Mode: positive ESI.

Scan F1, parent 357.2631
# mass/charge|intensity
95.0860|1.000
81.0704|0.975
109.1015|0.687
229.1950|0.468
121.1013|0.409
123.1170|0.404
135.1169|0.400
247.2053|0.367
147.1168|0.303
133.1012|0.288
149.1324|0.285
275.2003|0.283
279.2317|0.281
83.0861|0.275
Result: Ion C20H37O5+, likely [M+H]+ of C20H36O5; structure open. Confidence 0.92. Retention 10.6 min.
Assigned peaks: m/z 81.0704 C6H9+; m/z 83.0861 C6H11+; m/z 95.0860 C7H11+; m/z 109.1015 C8H13+; m/z 123.1170 C9H15+; m/z 135.1169 C10H15+; m/z 147.1168 C11H15+; m/z 149.1324 C11H17+; m/z 229.1950 C17H25+; m/z 247.2053 C17H27O+; m/z 275.2003 C18H27O2+ (C2H10O3 lost); m/z 279.2317 C18H31O2+ (C2H6O3 lost)

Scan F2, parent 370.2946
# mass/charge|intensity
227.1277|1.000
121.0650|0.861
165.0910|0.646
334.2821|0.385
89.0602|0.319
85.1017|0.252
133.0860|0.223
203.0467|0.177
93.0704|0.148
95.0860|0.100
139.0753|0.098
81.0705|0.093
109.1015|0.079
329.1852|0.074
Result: Ion C21H40NO4+, likely [M+NH4]+ of C21H36O4; structure open. Likely class: Phenol ethers. Confidence 0.95. Retention 10.7 min.
Candidates for C21H36O4 [M+NH4]+, with the chance of each: CCCCCCC(C)(C)c1ccc(OCCOCCOCCO)cc1, p=29%; not listed, p=71%
Assigned peaks: m/z 81.0705 C6H9+; m/z 85.1017 C6H13+; m/z 93.0704 C7H9+; m/z 95.0860 C7H11+; m/z 109.1015 C8H13+; m/z 121.0650 C8H9O+; m/z 139.0753 C8H11O2+; m/z 165.0910 C10H13O2+; m/z 227.1277 C12H19O4+

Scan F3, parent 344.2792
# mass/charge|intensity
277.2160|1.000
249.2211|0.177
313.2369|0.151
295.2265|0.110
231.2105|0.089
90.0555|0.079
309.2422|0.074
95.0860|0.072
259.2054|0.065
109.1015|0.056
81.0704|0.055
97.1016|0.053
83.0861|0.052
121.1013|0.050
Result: Ion C19H38NO4+, likely [M+NH4]+ of C19H34O4; structure open. Confidence 0.98. Retention 10.7 min.
Assigned peaks: m/z 81.0704 C6H9+; m/z 83.0861 C6H11+; m/z 95.0860 C7H11+; m/z 97.1016 C7H13+; m/z 109.1015 C8H13+; m/z 231.2105 C17H27+; m/z 249.2211 C17H29O+ (C2H9NO3 lost); m/z 259.2054 C18H27O+ (CH11NO3 lost); m/z 277.2160 C18H29O2+ (CH9NO2 lost)

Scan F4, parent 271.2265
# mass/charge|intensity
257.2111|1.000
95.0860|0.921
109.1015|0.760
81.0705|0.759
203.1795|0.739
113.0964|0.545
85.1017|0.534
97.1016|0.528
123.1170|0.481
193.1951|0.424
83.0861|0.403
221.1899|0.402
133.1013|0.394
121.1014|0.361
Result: Ion formula C16H31O3+; adduct and structure open. Likely class: Fatty Acyls. Confidence 1.00. Retention 10.7 min.
Assigned peaks: m/z 81.0705 C6H9+; m/z 83.0861 C6H11+; m/z 85.1017 C6H13+; m/z 95.0860 C7H11+; m/z 97.1016 C7H13+; m/z 109.1015 C8H13+; m/z 113.0964 C7H13O+; m/z 123.1170 C9H15+; m/z 193.1951 C14H25+ (C2H6O3 lost); m/z 203.1795 C15H23+ (CH8O3 lost); m/z 221.1899 C15H25O+ (CH6O2 lost); m/z 257.2111 C15H29O3+ (CH2 lost)

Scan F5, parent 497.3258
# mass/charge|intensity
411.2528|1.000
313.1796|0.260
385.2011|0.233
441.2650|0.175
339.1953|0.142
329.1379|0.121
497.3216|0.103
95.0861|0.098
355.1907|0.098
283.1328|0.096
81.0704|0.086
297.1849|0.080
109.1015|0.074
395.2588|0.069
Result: Ion formula C31H45O5+; adduct and structure open. Confidence 0.94. Retention 10.8 min.
Assigned peaks: m/z 81.0704 C6H9+; m/z 95.0861 C7H11+; m/z 109.1015 C8H13+; m/z 283.1328 C18H19O3+; m/z 297.1849 C20H25O2+; m/z 355.1907 C22H27O4+; m/z 385.2011 C23H29O5+; m/z 395.2588 C26H35O3+; m/z 411.2528 C26H35O4+ (C5H10O lost); m/z 441.2650 C27H37O5+ (C4H8 lost); m/z 497.3216 C31H45O5+ (precursor)

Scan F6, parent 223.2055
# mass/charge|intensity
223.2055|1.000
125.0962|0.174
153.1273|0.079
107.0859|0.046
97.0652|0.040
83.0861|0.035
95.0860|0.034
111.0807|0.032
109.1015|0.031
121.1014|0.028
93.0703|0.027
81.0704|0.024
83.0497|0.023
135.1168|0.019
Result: Ion C15H27O+, likely [M+H]+ of C15H26O; structure open. Confidence 0.99. Retention 10.8 min.
Candidates for C15H26O [M+H]+, with the chance of each: 3-heptyl-5,5-dimethylcyclohex-2-en-1-one, CCCCCCCC1=CC(=O)CC(C)(C)C1, p=43%; not listed, p=57%
Assigned peaks: m/z 81.0704 C6H9+; m/z 83.0497 C5H7O+; m/z 83.0861 C6H11+; m/z 93.0703 C7H9+; m/z 95.0860 C7H11+; m/z 97.0652 C6H9O+; m/z 107.0859 C8H11+; m/z 109.1015 C8H13+; m/z 111.0807 C7H11O+; m/z 125.0962 C8H13O+ (C7H14 lost); m/z 135.1168 C10H15+ (C5H12O lost); m/z 153.1273 C10H17O+ (C5H10 lost); m/z 223.2055 C15H27O+ (precursor)

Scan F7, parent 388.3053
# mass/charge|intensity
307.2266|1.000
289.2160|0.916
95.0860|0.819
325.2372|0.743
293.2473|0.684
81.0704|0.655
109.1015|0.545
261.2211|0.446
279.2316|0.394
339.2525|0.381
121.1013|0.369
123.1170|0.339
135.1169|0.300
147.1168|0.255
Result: Ion C21H42NO5+, likely [M+NH4]+ of C21H38O5; structure open. Confidence 0.98. Retention 10.9 min.
Assigned peaks: m/z 81.0704 C6H9+; m/z 95.0860 C7H11+; m/z 109.1015 C8H13+; m/z 123.1170 C9H15+; m/z 135.1169 C10H15+; m/z 147.1168 C11H15+; m/z 261.2211 C18H29O+; m/z 279.2316 C18H31O2+; m/z 289.2160 C19H29O2+ (C2H13NO3 lost); m/z 293.2473 C19H33O2+ (C2H9NO3 lost); m/z 307.2266 C19H31O3+ (C2H11NO2 lost)

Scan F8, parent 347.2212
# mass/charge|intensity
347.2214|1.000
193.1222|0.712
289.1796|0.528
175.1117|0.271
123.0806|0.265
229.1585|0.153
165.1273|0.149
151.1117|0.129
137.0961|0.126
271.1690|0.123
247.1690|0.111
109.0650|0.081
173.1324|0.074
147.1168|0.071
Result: Ion formula C21H31O4+; adduct and structure open. Confidence 1.00. Retention 10.9 min.
Assigned peaks: m/z 109.0650 C7H9O+; m/z 123.0806 C8H11O+; m/z 137.0961 C9H13O+; m/z 147.1168 C11H15+; m/z 151.1117 C10H15O+; m/z 165.1273 C11H17O+; m/z 173.1324 C13H17+; m/z 175.1117 C12H15O+; m/z 193.1222 C12H17O2+; m/z 229.1585 C16H21O+; m/z 247.1690 C16H23O2+; m/z 271.1690 C18H23O2+ (C3H8O2 lost); m/z 347.2214 C21H31O4+ (precursor)

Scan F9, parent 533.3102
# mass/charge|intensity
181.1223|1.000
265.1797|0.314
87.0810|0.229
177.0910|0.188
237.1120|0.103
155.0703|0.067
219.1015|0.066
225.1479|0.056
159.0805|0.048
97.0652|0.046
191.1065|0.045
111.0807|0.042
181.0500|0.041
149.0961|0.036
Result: Ion formula C30H45O8+; adduct and structure open. Confidence 0.99. Retention 10.9 min.
Assigned peaks: m/z 87.0810 C5H11O+; m/z 97.0652 C6H9O+; m/z 111.0807 C7H11O+; m/z 155.0703 C8H11O3+; m/z 159.0805 C11H11O+; m/z 177.0910 C11H13O2+; m/z 181.0500 C9H9O4+; m/z 181.1223 C11H17O2+; m/z 191.1065 C12H15O2+; m/z 219.1015 C13H15O3+; m/z 237.1120 C13H17O4+; m/z 265.1797 C16H25O3+

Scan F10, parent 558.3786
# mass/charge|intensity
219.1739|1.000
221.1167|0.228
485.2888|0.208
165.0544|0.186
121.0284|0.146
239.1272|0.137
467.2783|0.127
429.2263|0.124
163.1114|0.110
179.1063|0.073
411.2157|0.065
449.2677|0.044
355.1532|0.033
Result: Ion C33H52NO6+, likely [M+NH4]+ of C33H48O6; structure open. Confidence 0.97. Retention 10.9 min.
Assigned peaks: m/z 121.0284 C7H5O2+; m/z 163.1114 C11H15O+; m/z 165.0544 C9H9O3+; m/z 179.1063 C11H15O2+; m/z 219.1739 C15H23O+

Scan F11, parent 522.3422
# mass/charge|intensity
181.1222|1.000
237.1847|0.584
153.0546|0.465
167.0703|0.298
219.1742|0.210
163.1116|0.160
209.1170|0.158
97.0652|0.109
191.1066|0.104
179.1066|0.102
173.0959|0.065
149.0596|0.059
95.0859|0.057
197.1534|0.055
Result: Ion C29H48NO7+, likely [M+NH4]+ of C29H44O7; structure open. Confidence 0.93. Retention 10.9 min.
Assigned peaks: m/z 95.0859 C7H11+; m/z 97.0652 C6H9O+; m/z 149.0596 C9H9O2+; m/z 153.0546 C8H9O3+; m/z 163.1116 C11H15O+; m/z 167.0703 C9H11O3+; m/z 173.0959 C12H13O+; m/z 179.1066 C11H15O2+; m/z 181.1222 C11H17O2+; m/z 191.1066 C12H15O2+; m/z 197.1534 C12H21O2+; m/z 209.1170 C12H17O3+; m/z 219.1742 C15H23O+; m/z 237.1847 C15H25O2+

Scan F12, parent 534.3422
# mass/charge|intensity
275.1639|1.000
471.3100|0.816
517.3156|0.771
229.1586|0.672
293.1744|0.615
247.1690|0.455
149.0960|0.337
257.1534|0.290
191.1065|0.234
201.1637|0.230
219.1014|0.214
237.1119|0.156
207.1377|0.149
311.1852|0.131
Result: Ion C30H48NO7+, likely [M+NH4]+ of C30H44O7; structure open. Confidence 0.99. Retention 11.0 min.
Assigned peaks: m/z 149.0960 C10H13O+; m/z 191.1065 C12H15O2+; m/z 201.1637 C15H21+; m/z 207.1377 C13H19O2+; m/z 219.1014 C13H15O3+; m/z 229.1586 C16H21O+; m/z 237.1119 C13H17O4+; m/z 247.1690 C16H23O2+; m/z 257.1534 C17H21O2+; m/z 275.1639 C17H23O3+; m/z 311.1852 C17H27O5+

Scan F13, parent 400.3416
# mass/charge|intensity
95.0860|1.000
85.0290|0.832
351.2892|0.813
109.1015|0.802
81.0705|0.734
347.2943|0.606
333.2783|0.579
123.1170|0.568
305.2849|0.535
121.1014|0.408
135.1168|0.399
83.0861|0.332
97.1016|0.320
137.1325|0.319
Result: Ion C23H46NO4+, likely [M+NH4]+ of C23H42O4; structure open. Confidence 0.98. Retention 11.0 min.
Assigned peaks: m/z 81.0705 C6H9+; m/z 83.0861 C6H11+; m/z 85.0290 C4H5O2+; m/z 95.0860 C7H11+; m/z 97.1016 C7H13+; m/z 109.1015 C8H13+; m/z 123.1170 C9H15+; m/z 135.1168 C10H15+; m/z 137.1325 C10H17+; m/z 305.2849 C21H37O+ (C2H9NO3 lost); m/z 351.2892 C22H39O3+ (CH7NO lost)

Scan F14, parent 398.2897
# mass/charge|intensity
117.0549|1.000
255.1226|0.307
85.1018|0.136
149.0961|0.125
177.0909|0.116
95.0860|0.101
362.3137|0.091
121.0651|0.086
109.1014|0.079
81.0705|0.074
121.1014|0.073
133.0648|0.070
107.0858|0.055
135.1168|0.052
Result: Ion C22H40NO5+, likely [M+NH4]+ of C22H36O5; structure open. Confidence 0.94. Retention 11.0 min.
Assigned peaks: m/z 81.0705 C6H9+; m/z 85.1018 C6H13+; m/z 95.0860 C7H11+; m/z 107.0858 C8H11+; m/z 109.1014 C8H13+; m/z 117.0549 C5H9O3+; m/z 121.0651 C8H9O+; m/z 133.0648 C9H9O+; m/z 135.1168 C10H15+; m/z 149.0961 C10H13O+; m/z 177.0909 C11H13O2+; m/z 255.1226 C13H19O5+

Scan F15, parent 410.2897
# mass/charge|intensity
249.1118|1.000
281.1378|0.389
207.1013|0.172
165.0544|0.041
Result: No confident match or formula. Retention 11.0 min.

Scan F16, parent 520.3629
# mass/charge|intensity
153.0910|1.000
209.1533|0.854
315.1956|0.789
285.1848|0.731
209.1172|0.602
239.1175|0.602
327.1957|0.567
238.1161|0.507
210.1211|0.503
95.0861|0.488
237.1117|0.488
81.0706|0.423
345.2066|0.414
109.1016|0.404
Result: Ion C30H50NO6+, likely [M+NH4]+ of C30H46O6; structure open. Confidence 0.93. Retention 11.0 min.
Assigned peaks: m/z 81.0706 C6H9+; m/z 95.0861 C7H11+; m/z 109.1016 C8H13+; m/z 153.0910 C9H13O2+; m/z 209.1172 C12H17O3+; m/z 209.1533 C13H21O2+; m/z 285.1848 C19H25O2+; m/z 315.1956 C20H27O3+; m/z 345.2066 C21H29O4+

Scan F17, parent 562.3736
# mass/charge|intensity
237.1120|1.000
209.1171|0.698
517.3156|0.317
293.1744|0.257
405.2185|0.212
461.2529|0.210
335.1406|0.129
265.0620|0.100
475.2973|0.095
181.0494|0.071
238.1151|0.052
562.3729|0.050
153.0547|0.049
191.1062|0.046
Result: Unknown. Retention 11.0 min.

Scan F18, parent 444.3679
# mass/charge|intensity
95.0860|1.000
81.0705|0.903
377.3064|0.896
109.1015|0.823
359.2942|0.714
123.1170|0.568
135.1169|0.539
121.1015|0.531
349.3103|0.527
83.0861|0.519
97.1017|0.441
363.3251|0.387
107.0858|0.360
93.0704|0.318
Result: Ion C25H50NO5+, likely [M+NH4]+ of C25H46O5; structure open. Confidence 0.98. Retention 11.1 min.
Assigned peaks: m/z 81.0705 C6H9+; m/z 83.0861 C6H11+; m/z 93.0704 C7H9+; m/z 95.0860 C7H11+; m/z 97.1017 C7H13+; m/z 107.0858 C8H11+; m/z 109.1015 C8H13+; m/z 123.1170 C9H15+; m/z 135.1169 C10H15+; m/z 349.3103 C23H41O2+ (C2H9NO3 lost); m/z 377.3064 C24H41O3+ (CH9NO2 lost)

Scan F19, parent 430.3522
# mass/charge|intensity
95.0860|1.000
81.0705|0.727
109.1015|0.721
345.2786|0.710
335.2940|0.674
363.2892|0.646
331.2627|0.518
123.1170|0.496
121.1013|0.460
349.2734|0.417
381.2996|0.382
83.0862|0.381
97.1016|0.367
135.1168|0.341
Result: Ion C24H48NO5+, likely [M+NH4]+ of C24H44O5; structure open. Confidence 0.99. Retention 11.1 min.
Assigned peaks: m/z 81.0705 C6H9+; m/z 83.0862 C6H11+; m/z 95.0860 C7H11+; m/z 97.1016 C7H13+; m/z 109.1015 C8H13+; m/z 123.1170 C9H15+; m/z 135.1168 C10H15+

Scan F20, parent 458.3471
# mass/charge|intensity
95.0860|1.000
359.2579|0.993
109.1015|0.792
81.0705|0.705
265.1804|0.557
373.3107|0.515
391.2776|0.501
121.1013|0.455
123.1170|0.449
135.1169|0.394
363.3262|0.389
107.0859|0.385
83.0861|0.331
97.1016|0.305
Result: Ion C25H48NO6+, likely [M+NH4]+ of C25H44O6; structure open. Confidence 0.94. Retention 11.1 min.
Assigned peaks: m/z 81.0705 C6H9+; m/z 83.0861 C6H11+; m/z 95.0860 C7H11+; m/z 97.1016 C7H13+; m/z 107.0859 C8H11+; m/z 109.1015 C8H13+; m/z 123.1170 C9H15+; m/z 135.1169 C10H15+; m/z 363.3262 C24H43O2+ (CH5NO4 lost)

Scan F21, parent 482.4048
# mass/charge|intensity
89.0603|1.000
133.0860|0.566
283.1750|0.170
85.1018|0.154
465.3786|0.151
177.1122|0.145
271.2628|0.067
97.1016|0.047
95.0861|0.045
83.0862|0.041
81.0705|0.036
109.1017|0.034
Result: Ion C25H56NO7+, likely [M+NH4]+ of C25H52O7; structure open. Likely class: Organooxygen compounds. Confidence 0.97. Retention 11.1 min.
Candidates for C25H52O7 [M+NH4]+, with the chance of each: CCCCCCCCCCCCCOCCOCCOCCOCCOCCOCCO, p=30%; CC(C)CCCCCCCCCCOCCOCCOCCOCCOCCOCCO, p=9%; not listed, p=61%
Assigned peaks: m/z 83.0862 C6H11+; m/z 85.1018 C6H13+; m/z 95.0861 C7H11+; m/z 97.1016 C7H13+; m/z 283.1750 C12H27O7+; m/z 465.3786 C25H53O7+ (NH3 lost)

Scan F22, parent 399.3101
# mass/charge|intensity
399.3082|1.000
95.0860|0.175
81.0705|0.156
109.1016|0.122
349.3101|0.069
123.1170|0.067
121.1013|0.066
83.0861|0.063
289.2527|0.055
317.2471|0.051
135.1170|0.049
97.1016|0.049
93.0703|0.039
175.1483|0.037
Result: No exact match. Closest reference: MG 18:2 ([M+H]+ 355.2843), shifted by +44.0262 (+C2H4O). Ion C23H43O5+, neutral C23H42O5. The formula is firmer than the structure. Retention 11.1 min.
Assigned peaks: m/z 81.0705 C6H9+; m/z 83.0861 C6H11+; m/z 93.0703 C7H9+; m/z 95.0860 C7H11+; m/z 97.1016 C7H13+; m/z 109.1016 C8H13+; m/z 123.1170 C9H15+; m/z 135.1170 C10H15+; m/z 175.1483 C13H19+; m/z 289.2527 C20H33O+; m/z 399.3082 C23H43O5+ (precursor)

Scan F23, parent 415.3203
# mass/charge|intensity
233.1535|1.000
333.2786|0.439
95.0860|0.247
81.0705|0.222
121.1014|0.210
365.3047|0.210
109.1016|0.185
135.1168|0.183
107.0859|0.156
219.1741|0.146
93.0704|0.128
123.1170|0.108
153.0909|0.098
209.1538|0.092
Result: Ion formula C27H43O3+; adduct and structure open. Confidence 0.97. Retention 11.1 min.
Assigned peaks: m/z 81.0705 C6H9+; m/z 93.0704 C7H9+; m/z 95.0860 C7H11+; m/z 107.0859 C8H11+; m/z 109.1016 C8H13+; m/z 123.1170 C9H15+; m/z 135.1168 C10H15+; m/z 153.0909 C9H13O2+; m/z 209.1538 C13H21O2+; m/z 219.1741 C15H23O+; m/z 233.1535 C15H21O2+

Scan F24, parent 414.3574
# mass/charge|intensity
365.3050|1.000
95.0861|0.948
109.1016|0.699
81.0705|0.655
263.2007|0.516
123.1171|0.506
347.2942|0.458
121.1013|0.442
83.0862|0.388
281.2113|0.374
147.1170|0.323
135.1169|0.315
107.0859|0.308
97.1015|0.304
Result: Ion C24H48NO4+, likely [M+NH4]+ of C24H44O4; structure open. Confidence 0.95. Retention 11.2 min.
Assigned peaks: m/z 81.0705 C6H9+; m/z 83.0862 C6H11+; m/z 95.0861 C7H11+; m/z 97.1015 C7H13+; m/z 107.0859 C8H11+; m/z 109.1016 C8H13+; m/z 123.1171 C9H15+; m/z 135.1169 C10H15+; m/z 147.1170 C11H15+; m/z 365.3050 C23H41O3+ (CH7NO lost)

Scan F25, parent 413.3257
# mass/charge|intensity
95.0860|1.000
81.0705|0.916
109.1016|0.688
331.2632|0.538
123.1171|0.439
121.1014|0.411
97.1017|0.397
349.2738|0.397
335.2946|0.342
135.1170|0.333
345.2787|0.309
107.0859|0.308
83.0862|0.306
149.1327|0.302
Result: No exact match. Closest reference: MG 18:2 ([M+H]+ 355.2843), shifted by +58.0419 (+C3H6O). That gives C24H44O5 ([M+H]+). Treat the relationship as a lead only. Retention 11.2 min.
Assigned peaks: m/z 81.0705 C6H9+; m/z 83.0862 C6H11+; m/z 95.0860 C7H11+; m/z 97.1017 C7H13+; m/z 107.0859 C8H11+; m/z 109.1016 C8H13+; m/z 123.1171 C9H15+; m/z 135.1170 C10H15+; m/z 149.1327 C11H17+

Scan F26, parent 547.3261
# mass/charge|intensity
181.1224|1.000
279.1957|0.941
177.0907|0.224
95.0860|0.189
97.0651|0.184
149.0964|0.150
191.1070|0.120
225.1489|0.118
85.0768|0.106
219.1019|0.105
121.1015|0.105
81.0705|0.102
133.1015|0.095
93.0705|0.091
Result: Ion formula C31H47O8+; adduct and structure open. Confidence 0.97. Retention 11.2 min.
Assigned peaks: m/z 81.0705 C6H9+; m/z 93.0705 C7H9+; m/z 95.0860 C7H11+; m/z 97.0651 C6H9O+; m/z 149.0964 C10H13O+; m/z 177.0907 C11H13O2+; m/z 181.1224 C11H17O2+; m/z 191.1070 C12H15O2+; m/z 219.1019 C13H15O3+; m/z 225.1489 C13H21O3+; m/z 279.1957 C17H27O3+

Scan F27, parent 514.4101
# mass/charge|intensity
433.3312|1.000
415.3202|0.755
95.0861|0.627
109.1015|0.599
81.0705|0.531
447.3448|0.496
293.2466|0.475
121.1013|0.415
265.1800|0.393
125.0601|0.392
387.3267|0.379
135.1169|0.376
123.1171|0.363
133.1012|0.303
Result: Ion C29H56NO6+, likely [M+NH4]+ of C29H52O6; structure open. Confidence 0.96. Retention 11.3 min.
Assigned peaks: m/z 81.0705 C6H9+; m/z 95.0861 C7H11+; m/z 109.1015 C8H13+; m/z 123.1171 C9H15+; m/z 125.0601 C7H9O2+; m/z 135.1169 C10H15+; m/z 265.1800 C16H25O3+; m/z 387.3267 C26H43O2+; m/z 433.3312 C27H45O4+ (C2H11NO2 lost)

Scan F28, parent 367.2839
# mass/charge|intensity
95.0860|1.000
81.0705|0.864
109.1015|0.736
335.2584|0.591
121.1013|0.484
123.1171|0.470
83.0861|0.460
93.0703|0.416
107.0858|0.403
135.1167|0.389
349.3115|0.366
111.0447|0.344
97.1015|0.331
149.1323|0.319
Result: Ion formula C22H39O4+; adduct and structure open. Confidence 0.98. Retention 11.3 min.
Assigned peaks: m/z 81.0705 C6H9+; m/z 83.0861 C6H11+; m/z 93.0703 C7H9+; m/z 95.0860 C7H11+; m/z 97.1015 C7H13+; m/z 107.0858 C8H11+; m/z 109.1015 C8H13+; m/z 111.0447 C6H7O2+; m/z 123.1171 C9H15+; m/z 135.1167 C10H15+; m/z 149.1323 C11H17+; m/z 335.2584 C21H35O3+ (CH4O lost)

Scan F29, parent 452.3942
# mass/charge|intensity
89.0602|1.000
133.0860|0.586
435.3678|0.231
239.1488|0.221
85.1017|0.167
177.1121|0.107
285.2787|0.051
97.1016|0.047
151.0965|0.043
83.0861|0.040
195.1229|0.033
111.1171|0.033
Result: Ion C24H54NO6+, likely [M+NH4]+ of C24H50O6; structure open. Likely class: Organooxygen compounds. Confidence 0.97. Retention 11.3 min.
Candidates for C24H50O6 [M+NH4]+, with the chance of each: CCCCCCCCCCCCCCOCCOCCOCCOCCOCCO, p=54%; not listed, p=46%
Assigned peaks: m/z 85.1017 C6H13+; m/z 97.1016 C7H13+; m/z 151.0965 C6H15O4+; m/z 239.1488 C10H23O6+

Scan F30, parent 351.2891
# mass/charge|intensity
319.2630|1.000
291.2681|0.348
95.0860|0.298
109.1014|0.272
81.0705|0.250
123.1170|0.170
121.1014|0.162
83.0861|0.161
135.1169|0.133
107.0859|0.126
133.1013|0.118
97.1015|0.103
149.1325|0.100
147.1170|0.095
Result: Ion formula C22H39O3+; adduct and structure open. Confidence 1.00. Retention 11.3 min.
Assigned peaks: m/z 81.0705 C6H9+; m/z 83.0861 C6H11+; m/z 95.0860 C7H11+; m/z 97.1015 C7H13+; m/z 107.0859 C8H11+; m/z 109.1014 C8H13+; m/z 123.1170 C9H15+; m/z 135.1169 C10H15+; m/z 147.1170 C11H15+; m/z 149.1325 C11H17+; m/z 291.2681 C20H35O+ (C2H4O2 lost); m/z 319.2630 C21H35O2+ (CH4O lost)

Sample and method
Source given for the study: environmental samples
MS platform: Q Exactive
Dose: 100 ng
Storage ph: 7
Setting: coastal seawater pier
Time: 20 h
Treatment: xenobiotic mix spike
Material: seawater extracted on PPL resin
Project: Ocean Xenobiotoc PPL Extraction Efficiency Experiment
